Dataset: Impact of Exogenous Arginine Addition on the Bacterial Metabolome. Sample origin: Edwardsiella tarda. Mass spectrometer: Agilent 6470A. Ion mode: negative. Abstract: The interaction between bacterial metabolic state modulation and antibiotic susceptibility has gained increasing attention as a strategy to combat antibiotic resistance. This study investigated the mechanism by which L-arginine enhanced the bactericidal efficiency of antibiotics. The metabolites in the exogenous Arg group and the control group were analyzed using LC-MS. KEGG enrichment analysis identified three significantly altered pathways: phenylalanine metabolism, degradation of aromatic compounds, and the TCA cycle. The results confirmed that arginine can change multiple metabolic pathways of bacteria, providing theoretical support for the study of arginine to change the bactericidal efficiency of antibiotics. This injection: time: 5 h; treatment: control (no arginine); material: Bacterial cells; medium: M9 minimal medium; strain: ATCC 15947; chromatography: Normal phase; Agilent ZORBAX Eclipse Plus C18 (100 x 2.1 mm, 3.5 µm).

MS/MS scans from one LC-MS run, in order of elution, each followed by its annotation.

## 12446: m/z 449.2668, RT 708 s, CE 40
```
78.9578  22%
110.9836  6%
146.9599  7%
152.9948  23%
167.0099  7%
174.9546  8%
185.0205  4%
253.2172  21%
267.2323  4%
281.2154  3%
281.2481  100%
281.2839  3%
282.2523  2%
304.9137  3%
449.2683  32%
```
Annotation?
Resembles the [M-H]- spectrum of LPE 18:1 (m/z 478.2939); the precursor differs by -CH3N. (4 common, 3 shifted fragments) That gives C22H43O7P ([M-H]-). The formula is firmer than the structure.
Peak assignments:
78.9578 O3P-
110.9836 CH4O4P-
152.9948 C3H6O5P-
167.0099 C4H8O5P-
185.0205 C4H10O6P-
281.2481 C18H33O2-
281.2839 C19H37O-
449.2683 C22H42O7P- precursor

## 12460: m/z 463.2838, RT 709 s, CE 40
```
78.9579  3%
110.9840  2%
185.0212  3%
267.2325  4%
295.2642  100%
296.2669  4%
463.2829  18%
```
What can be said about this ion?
Likely formula C23H45O7P ([M-H]-, ion C23H44O7P-). Likely class: Glycerophospholipids. Estimated probability 0.94.
Peak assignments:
295.2642 C19H35O2-
463.2829 C23H44O7P- precursor

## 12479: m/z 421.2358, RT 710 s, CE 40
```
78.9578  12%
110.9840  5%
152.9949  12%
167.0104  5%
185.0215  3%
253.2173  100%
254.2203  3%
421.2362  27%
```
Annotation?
Likely formula C20H39O7P ([M-H]-, ion C20H38O7P-). Likely class: Glycerophospholipids. Estimated probability 0.97.
Peak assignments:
78.9578 O3P-
110.9840 CH4O4P-
152.9949 C3H6O5P-
167.0104 C4H8O5P-
253.2173 C16H29O2-
421.2362 C20H38O7P- precursor
Structure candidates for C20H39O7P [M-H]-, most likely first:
CCCCCCC=CCCCCCCCC(=O)OCC(O)COP(=O)(O)OC (in silico) 0.17
CCCCCCC=CCCCCCCCC(=O)OC(CO)COP(=O)(O)OC (in silico) 0.04
other 0.79

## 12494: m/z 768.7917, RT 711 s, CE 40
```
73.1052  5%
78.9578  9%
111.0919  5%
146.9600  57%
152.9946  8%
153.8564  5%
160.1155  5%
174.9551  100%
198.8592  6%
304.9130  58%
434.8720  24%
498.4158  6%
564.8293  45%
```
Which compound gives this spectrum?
No annotation.

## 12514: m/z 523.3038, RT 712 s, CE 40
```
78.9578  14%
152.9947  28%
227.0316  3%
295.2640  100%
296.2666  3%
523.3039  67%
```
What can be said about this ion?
[M-H]- of LPG 19:1, C25H49O9P (rule-based lipid annotation).
Peak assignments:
78.9578 O3P-
152.9947 C3H6O5P-
295.2640 C19H35O2-
523.3039 C25H48O9P- precursor

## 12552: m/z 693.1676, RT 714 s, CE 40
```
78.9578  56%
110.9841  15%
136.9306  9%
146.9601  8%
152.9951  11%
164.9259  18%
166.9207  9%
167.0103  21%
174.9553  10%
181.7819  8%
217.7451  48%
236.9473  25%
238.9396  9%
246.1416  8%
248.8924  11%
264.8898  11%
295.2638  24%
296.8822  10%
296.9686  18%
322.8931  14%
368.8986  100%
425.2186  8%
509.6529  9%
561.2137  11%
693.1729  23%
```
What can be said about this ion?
No confident match or formula.

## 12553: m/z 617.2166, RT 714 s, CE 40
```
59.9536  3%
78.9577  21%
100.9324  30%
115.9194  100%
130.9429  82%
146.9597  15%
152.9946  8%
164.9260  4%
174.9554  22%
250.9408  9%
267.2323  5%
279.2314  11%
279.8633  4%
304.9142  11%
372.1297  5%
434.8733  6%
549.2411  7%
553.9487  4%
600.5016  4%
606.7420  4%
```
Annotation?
No annotation.

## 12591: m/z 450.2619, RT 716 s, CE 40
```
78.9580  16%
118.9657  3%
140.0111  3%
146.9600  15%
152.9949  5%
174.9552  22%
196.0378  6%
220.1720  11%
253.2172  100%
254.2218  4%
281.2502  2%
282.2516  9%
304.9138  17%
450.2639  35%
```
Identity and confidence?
Fragments are those of a lysophosphatidylethanolamine. Mass fits LPE 16:1, C21H42NO7P, as [M-H]-.
Peak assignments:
78.9580 O3P-
152.9949 C3H6O5P-
196.0378 C5H11NO5P-
253.2172 C16H29O2-
450.2639 C21H41NO7P- precursor

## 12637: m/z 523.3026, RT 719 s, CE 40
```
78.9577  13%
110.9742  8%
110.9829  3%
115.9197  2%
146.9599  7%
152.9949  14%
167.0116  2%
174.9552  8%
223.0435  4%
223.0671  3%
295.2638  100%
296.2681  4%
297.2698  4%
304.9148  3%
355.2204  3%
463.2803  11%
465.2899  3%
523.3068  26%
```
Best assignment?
The ion is C25H48O9P-. Likely class: Glycerophospholipids. Estimated probability 1.00.
Peak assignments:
78.9577 O3P-
152.9949 C3H6O5P-
295.2638 C19H35O2-
463.2803 C23H44O7P-
523.3068 C25H48O9P- precursor

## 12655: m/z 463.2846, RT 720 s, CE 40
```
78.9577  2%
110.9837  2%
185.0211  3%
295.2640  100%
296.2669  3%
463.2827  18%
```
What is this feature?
Likely formula C23H45O7P ([M-H]-, ion C23H44O7P-). Likely class: Glycerophospholipids. Estimated probability 0.94.
Peak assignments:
295.2640 C19H35O2-
463.2827 C23H44O7P- precursor
